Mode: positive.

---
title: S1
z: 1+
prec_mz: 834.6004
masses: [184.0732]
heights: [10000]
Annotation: Fragments are those of a phosphatidylcholine. Mass fits PC 40:6, C48H84NO8P, as [M+H]+. Only the total of carbons and double bonds is known. It comes off at 26.1 min. Energy setting: 27.5.

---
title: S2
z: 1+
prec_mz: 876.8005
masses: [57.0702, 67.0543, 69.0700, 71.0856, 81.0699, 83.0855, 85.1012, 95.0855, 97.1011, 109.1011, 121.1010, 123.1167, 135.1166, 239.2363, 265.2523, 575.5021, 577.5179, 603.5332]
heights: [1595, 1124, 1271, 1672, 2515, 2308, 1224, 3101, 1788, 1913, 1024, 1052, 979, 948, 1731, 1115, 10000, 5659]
annotation: ["C4H9+", "C5H7+", "C5H9+", "C5H11+", "C6H9+", "C6H11+", "C6H13+", "C7H11+", "C7H13+", "C8H13+", "C9H13+", "C9H15+", "C10H15+", "C16H31O+", "C18H33O+", "C37H67O4+", "C37H69O4+", "C39H71O4+"]
Annotation: Lipid: TG 52:2 (C55H102O6, [M+NH4]+). It comes off at 26.1 min. Energy setting: 27.5.

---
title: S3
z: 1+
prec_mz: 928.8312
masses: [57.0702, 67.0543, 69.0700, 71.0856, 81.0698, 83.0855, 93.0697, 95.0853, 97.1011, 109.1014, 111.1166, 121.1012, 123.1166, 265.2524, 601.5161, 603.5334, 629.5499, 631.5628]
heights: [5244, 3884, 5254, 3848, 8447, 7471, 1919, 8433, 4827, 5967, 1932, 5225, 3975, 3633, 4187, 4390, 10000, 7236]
annotation: ["C4H9+", "C5H7+", "C5H9+", "C5H11+", "C6H9+", "C6H11+", "C7H9+", "C7H11+", "C7H13+", "C8H13+", "C8H15+", "C9H13+", "C9H15+", "C18H33O+", "C39H69O4+", "C39H71O4+", "C41H73O4+", "C41H75O4+"]
Annotation: [M+NH4]+ of TG 56:4, C59H106O6 (rule-based lipid annotation). It comes off at 26.1 min. Energy setting: 27.5.

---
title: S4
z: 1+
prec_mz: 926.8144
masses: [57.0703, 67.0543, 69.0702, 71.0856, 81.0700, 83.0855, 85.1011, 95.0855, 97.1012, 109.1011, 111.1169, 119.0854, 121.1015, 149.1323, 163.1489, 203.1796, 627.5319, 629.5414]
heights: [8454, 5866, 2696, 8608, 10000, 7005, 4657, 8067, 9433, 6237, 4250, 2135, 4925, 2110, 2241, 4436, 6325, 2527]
annotation: ["C4H9+", "C5H7+", "C5H9+", "C5H11+", "C6H9+", "C6H11+", "C6H13+", "C7H11+", "C7H13+", "C8H13+", "C8H15+", "C9H11+", "C9H13+", "C11H17+", "C12H19+", "C15H23+", "C41H71O4+", null]
Annotation: Best ion formula, uncertain: C59H108NO6+. It comes off at 26.1 min. Energy setting: 27.5.

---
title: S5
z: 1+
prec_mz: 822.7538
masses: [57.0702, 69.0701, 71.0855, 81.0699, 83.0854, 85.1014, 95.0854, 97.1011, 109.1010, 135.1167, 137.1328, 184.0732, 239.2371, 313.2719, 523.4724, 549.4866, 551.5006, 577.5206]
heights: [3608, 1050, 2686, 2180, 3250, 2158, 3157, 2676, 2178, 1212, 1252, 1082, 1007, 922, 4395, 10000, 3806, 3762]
annotation: ["C4H9+", "C5H9+", "C5H11+", "C6H9+", "C6H11+", "C6H13+", "C7H11+", "C7H13+", "C8H13+", "C10H15+", "C10H17+", null, "C16H31O+", null, "C33H63O4+", "C35H65O4+", "C35H67O4+", "C37H69O4+"]
Annotation: Lipid: TG 48:1 (C51H96O6, [M+NH4]+). Only the total of carbons and double bonds is known. It comes off at 26.1 min. Energy setting: 27.5.

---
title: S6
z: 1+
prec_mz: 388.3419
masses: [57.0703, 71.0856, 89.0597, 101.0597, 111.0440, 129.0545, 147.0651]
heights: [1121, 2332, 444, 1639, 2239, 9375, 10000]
annotation: ["C4H9+", "C5H11+", null, "C5H9O2+", "C6H7O2+", "C6H9O3+", "C6H11O4+"]
Annotation: The ion is C22H46NO4+. Class: Fatty Acyls. It comes off at 26.1 min. Energy setting: 27.5.

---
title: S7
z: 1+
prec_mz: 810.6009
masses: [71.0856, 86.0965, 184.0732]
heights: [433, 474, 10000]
annotation: ["C5H11+", "C5H12N+", null]
Annotation: Lipid: PC 38:4 (C46H84NO8P, [M+H]+). Only the total of carbons and double bonds is known. It comes off at 26.1 min. Energy setting: 27.5.

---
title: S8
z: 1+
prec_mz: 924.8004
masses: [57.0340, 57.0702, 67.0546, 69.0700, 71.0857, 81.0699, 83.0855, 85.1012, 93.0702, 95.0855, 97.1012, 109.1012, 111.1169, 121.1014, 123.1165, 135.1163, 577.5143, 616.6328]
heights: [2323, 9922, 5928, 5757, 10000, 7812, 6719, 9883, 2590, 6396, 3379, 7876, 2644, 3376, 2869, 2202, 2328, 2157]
annotation: ["C3H5O+", "C4H9+", "C5H7+", "C5H9+", "C5H11+", "C6H9+", "C6H11+", "C6H13+", "C7H9+", "C7H11+", "C7H13+", "C8H13+", "C8H15+", "C9H13+", "C9H15+", "C10H15+", null, null]
Annotation: Best ion formula, uncertain: C59H106NO6+. It comes off at 26.1 min. Energy setting: 27.5.

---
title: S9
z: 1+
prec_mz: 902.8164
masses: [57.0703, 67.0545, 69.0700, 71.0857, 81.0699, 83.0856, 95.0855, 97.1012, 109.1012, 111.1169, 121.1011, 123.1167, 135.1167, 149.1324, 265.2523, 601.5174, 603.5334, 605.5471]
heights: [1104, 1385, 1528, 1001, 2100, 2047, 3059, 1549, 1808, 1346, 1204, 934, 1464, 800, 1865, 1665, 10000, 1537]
annotation: ["C4H9+", "C5H7+", "C5H9+", "C5H11+", "C6H9+", "C6H11+", "C7H11+", "C7H13+", "C8H13+", "C8H15+", "C9H13+", "C9H15+", "C10H15+", "C11H17+", "C18H33O+", "C39H69O4+", "C39H71O4+", null]
Annotation: [M+NH4]+ of TG 54:3, C57H104O6 (rule-based lipid annotation). It comes off at 26.1 min. Energy setting: 27.5.

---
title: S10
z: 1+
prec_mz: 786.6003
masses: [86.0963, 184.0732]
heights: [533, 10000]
annotation: ["C5H12N+", null]
Annotation: Lipid: PC 36:2 (C44H84NO8P, [M+H]+). Sum composition; the individual chains are not resolved. It comes off at 26.2 min. Energy setting: 27.5.

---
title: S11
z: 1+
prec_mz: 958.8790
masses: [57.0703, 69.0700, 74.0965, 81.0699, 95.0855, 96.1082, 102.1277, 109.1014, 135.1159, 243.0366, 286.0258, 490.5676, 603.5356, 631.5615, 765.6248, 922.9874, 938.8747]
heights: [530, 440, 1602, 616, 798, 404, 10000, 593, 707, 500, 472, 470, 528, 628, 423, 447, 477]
annotation: ["C4H9+", "C5H9+", null, "C6H9+", "C7H11+", null, null, "C8H13+", "C10H15+", null, null, null, "C39H71O4+", null, null, null, null]
Annotation: The ion is C61H116NO6+. Class: Glycerolipids. It comes off at 26.2 min. Energy setting: 27.5.

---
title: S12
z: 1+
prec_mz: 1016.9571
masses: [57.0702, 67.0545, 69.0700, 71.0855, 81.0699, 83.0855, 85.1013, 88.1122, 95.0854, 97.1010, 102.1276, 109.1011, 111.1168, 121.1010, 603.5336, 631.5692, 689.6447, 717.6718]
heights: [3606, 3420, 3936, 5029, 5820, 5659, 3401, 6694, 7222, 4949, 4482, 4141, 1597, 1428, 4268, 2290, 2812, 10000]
annotation: ["C4H9+", "C5H7+", "C5H9+", "C5H11+", "C6H9+", "C6H11+", "C6H13+", null, "C7H11+", "C7H13+", null, "C8H13+", "C8H15+", "C9H13+", "C39H71O4+", null, "C45H85O4+", "C47H89O4+"]
Annotation: The ion is C65H126NO6+. Class: Glycerolipids. It comes off at 26.2 min. Energy setting: 27.5.

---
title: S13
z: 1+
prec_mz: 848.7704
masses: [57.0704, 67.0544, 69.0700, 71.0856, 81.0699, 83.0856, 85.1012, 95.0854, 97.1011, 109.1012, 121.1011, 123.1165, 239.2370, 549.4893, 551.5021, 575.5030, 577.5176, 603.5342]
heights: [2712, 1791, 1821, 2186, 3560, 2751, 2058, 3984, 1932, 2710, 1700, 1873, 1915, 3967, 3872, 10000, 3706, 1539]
annotation: ["C4H9+", "C5H7+", "C5H9+", "C5H11+", "C6H9+", "C6H11+", "C6H13+", "C7H11+", "C7H13+", "C8H13+", "C9H13+", "C9H15+", "C16H31O+", "C35H65O4+", "C35H67O4+", "C37H67O4+", "C37H69O4+", "C39H71O4+"]
Annotation: triacylglycerol; TG 50:2; C53H98O6; [M+NH4]+. It comes off at 26.2 min. Energy setting: 27.5.

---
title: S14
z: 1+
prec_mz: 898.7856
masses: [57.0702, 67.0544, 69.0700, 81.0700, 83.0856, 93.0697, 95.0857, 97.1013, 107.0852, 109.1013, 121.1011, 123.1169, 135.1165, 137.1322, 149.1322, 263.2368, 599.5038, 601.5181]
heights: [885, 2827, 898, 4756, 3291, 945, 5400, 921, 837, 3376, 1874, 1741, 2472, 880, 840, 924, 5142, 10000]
annotation: ["C4H9+", "C5H7+", "C5H9+", "C6H9+", "C6H11+", "C7H9+", "C7H11+", "C7H13+", "C8H11+", "C8H13+", "C9H13+", "C9H15+", "C10H15+", "C10H17+", "C11H17+", "C18H31O+", "C39H67O4+", "C39H69O4+"]
Annotation: Likely formula C57H100O6 ([M+NH4]+, ion C57H104NO6+). Class: Glycerolipids. It comes off at 26.2 min. Energy setting: 27.5.

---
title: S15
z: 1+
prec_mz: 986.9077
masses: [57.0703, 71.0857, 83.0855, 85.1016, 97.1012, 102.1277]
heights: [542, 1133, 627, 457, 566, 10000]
annotation: ["C4H9+", "C5H11+", "C6H11+", "C6H13+", "C7H13+", "C6H16N+"]
Annotation: The ion is C61H121NNaO6+. Another ion of the same compound would help confirm this. It comes off at 26.2 min. Energy setting: 27.5.

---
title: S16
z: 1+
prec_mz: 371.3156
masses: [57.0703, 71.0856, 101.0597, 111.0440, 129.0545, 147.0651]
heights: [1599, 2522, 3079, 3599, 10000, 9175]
annotation: ["C4H9+", "C5H11+", "C5H9O2+", "C6H7O2+", "C6H9O3+", "C6H11O4+"]
Annotation: C22H42O4, seen as [M+H]+. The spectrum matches Di(2-ethylhexyl) adipate, CCCCC(CC)COC(=O)CCCCC(=O)OCC(CC)CCCC (MSI level 2). Class: Lipids and lipid-like molecules / Fatty Acyls. It comes off at 26.2 min. Energy setting: 27.5.

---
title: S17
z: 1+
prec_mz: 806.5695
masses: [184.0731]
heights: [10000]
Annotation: Level 3: PC 38:6 | C46H80NO8P | [M+H]+. Only the total of carbons and double bonds is known. It comes off at 26.2 min. Energy setting: 27.5.

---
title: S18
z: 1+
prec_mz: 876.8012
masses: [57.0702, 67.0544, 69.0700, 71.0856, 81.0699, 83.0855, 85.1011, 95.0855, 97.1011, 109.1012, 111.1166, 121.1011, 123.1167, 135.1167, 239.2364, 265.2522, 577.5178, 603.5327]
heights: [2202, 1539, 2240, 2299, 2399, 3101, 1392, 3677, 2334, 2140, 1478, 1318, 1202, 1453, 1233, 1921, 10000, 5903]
annotation: ["C4H9+", "C5H7+", "C5H9+", "C5H11+", "C6H9+", "C6H11+", "C6H13+", "C7H11+", "C7H13+", "C8H13+", "C8H15+", "C9H13+", "C9H15+", "C10H15+", "C16H31O+", "C18H33O+", "C37H69O4+", "C39H71O4+"]
Annotation: Lipid: TG 52:2 (C55H102O6, [M+NH4]+). It comes off at 26.3 min. Energy setting: 27.5.

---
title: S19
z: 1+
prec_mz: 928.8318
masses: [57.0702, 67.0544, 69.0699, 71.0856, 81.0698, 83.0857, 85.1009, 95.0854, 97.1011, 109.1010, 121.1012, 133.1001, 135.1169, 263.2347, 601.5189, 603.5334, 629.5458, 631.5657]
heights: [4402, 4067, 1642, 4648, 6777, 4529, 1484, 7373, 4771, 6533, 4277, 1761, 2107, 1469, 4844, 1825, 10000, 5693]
annotation: ["C4H9+", "C5H7+", "C5H9+", "C5H11+", "C6H9+", "C6H11+", "C6H13+", "C7H11+", "C7H13+", "C8H13+", "C9H13+", "C10H13+", "C10H15+", null, "C39H69O4+", "C39H71O4+", null, "C41H75O4+"]
Annotation: triacylglycerol; TG 56:4; C59H106O6; [M+NH4]+. Sum composition; the individual chains are not resolved. It comes off at 26.3 min. Energy setting: 27.5.

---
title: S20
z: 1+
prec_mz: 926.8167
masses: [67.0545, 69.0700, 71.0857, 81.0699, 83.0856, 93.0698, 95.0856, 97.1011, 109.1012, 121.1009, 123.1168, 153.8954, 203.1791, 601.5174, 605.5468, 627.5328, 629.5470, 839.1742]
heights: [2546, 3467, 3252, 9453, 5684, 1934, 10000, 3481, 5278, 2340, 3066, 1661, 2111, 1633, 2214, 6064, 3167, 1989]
annotation: ["C5H7+", "C5H9+", "C5H11+", "C6H9+", "C6H11+", "C7H9+", "C7H11+", "C7H13+", "C8H13+", "C9H13+", "C9H15+", null, "C15H23+", "C39H69O4+", null, "C41H71O4+", null, null]
Annotation: [M+NH4]+ of TG 56:5, C59H104O6 (rule-based lipid annotation). Only the total of carbons and double bonds is known. It comes off at 26.3 min. Energy setting: 27.5.

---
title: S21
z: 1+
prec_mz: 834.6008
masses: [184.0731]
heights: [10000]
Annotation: Fragments are those of a phosphatidylcholine. Mass fits PC 40:6, C48H84NO8P, as [M+H]+. It comes off at 26.3 min. Energy setting: 27.5.

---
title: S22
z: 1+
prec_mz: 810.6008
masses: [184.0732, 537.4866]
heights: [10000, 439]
annotation: [null, "C34H65O4+"]
Annotation: Lipid: PC 38:4 (C46H84NO8P, [M+H]+). It comes off at 26.3 min. Energy setting: 27.5.

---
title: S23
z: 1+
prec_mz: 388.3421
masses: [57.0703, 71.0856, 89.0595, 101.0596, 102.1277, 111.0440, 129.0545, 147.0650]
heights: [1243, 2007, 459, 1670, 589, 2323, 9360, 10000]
annotation: ["C4H9+", "C5H11+", null, "C5H9O2+", null, "C6H7O2+", "C6H9O3+", "C6H11O4+"]
Annotation: The ion is C22H46NO4+. Class: Fatty Acyls. It comes off at 26.3 min. Energy setting: 27.5.

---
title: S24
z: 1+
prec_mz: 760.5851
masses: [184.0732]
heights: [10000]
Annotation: PC 34:1, C42H82NO8P, [M+H]+; phosphatidylcholine by its class-specific fragments. Only the total of carbons and double bonds is known. It comes off at 26.3 min. Energy setting: 27.5.

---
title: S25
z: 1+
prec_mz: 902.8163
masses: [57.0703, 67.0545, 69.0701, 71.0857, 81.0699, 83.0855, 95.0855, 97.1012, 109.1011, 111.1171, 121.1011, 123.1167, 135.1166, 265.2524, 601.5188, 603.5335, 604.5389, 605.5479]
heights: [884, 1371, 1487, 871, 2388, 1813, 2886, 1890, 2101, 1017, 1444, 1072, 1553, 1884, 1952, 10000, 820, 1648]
annotation: ["C4H9+", "C5H7+", "C5H9+", "C5H11+", "C6H9+", "C6H11+", "C7H11+", "C7H13+", "C8H13+", "C8H15+", "C9H13+", "C9H15+", "C10H15+", "C18H33O+", "C39H69O4+", "C39H71O4+", null, "C39H73O4+"]
Annotation: Lipid: TG 54:3 (C57H104O6, [M+NH4]+). Only the total of carbons and double bonds is known. It comes off at 26.3 min. Energy setting: 27.5.

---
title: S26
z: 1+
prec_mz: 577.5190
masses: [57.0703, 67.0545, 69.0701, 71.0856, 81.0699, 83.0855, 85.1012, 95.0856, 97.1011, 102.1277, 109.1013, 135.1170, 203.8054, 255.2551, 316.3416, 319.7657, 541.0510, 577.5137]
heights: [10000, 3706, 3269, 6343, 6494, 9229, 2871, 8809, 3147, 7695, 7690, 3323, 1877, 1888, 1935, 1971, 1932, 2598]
annotation: ["C4H9+", "C5H7+", "C5H9+", "C5H11+", "C6H9+", "C6H11+", "C6H13+", "C7H11+", "C7H13+", null, "C8H13+", "C10H15+", null, null, null, null, null, "precursor"]
Annotation: Best ion formula, uncertain: C37H69O4+. It comes off at 26.3 min. Energy setting: 27.5.

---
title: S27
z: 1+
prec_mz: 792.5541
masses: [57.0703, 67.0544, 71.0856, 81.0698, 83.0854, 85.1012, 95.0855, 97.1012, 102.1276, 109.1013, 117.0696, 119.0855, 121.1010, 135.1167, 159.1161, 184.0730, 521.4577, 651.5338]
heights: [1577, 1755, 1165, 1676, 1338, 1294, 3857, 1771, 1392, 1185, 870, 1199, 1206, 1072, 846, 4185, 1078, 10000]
annotation: ["C4H9+", "C5H7+", "C5H11+", "C6H9+", "C6H11+", "C6H13+", "C7H11+", "C7H13+", "C6H16N+", "C8H13+", "C9H9+", "C9H11+", "C9H13+", "C10H15+", "C12H15+", null, "C33H61O4+", "C43H71O4+"]
Annotation: The ion is C45H79NO8P+. Class: Glycerophospholipids. It comes off at 26.4 min. Energy setting: 27.5.

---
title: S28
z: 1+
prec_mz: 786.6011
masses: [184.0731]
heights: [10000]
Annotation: phosphatidylcholine; PC 36:2; C44H84NO8P; [M+H]+. Only the total of carbons and double bonds is known. It comes off at 26.4 min. Energy setting: 27.5.

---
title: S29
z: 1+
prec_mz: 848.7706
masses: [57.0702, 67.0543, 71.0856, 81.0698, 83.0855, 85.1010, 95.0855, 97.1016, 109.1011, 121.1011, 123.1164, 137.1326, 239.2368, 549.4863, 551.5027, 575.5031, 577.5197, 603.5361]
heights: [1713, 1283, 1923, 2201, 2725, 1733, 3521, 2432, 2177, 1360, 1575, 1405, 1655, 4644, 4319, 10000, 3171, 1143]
annotation: ["C4H9+", "C5H7+", "C5H11+", "C6H9+", "C6H11+", "C6H13+", "C7H11+", "C7H13+", "C8H13+", "C9H13+", "C9H15+", "C10H17+", "C16H31O+", "C35H65O4+", "C35H67O4+", "C37H67O4+", "C37H69O4+", "C39H71O4+"]
Annotation: Level 3: TG 50:2 | C53H98O6 | [M+NH4]+. It comes off at 26.4 min. Energy setting: 27.5.

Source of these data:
Acquired on: Thermo Q Exactive Orbitrap
Study design: Heart lipidomics of wild type and CHCHD10 S55L heterozygous knock-in mice fed a control or high fat diet from in utero until 75 days. The study tests how high fat diet alters the heart lipid profile in mutant versus wild type mice.
Run type: pooled QC
Method: positive mode
Sample: treatment: High Fat Diet; sample source: Heart; chromatography: Reversed phase; Imtakt Cadenza CD-C18 (150 x 2.1mm, 3um)
Project: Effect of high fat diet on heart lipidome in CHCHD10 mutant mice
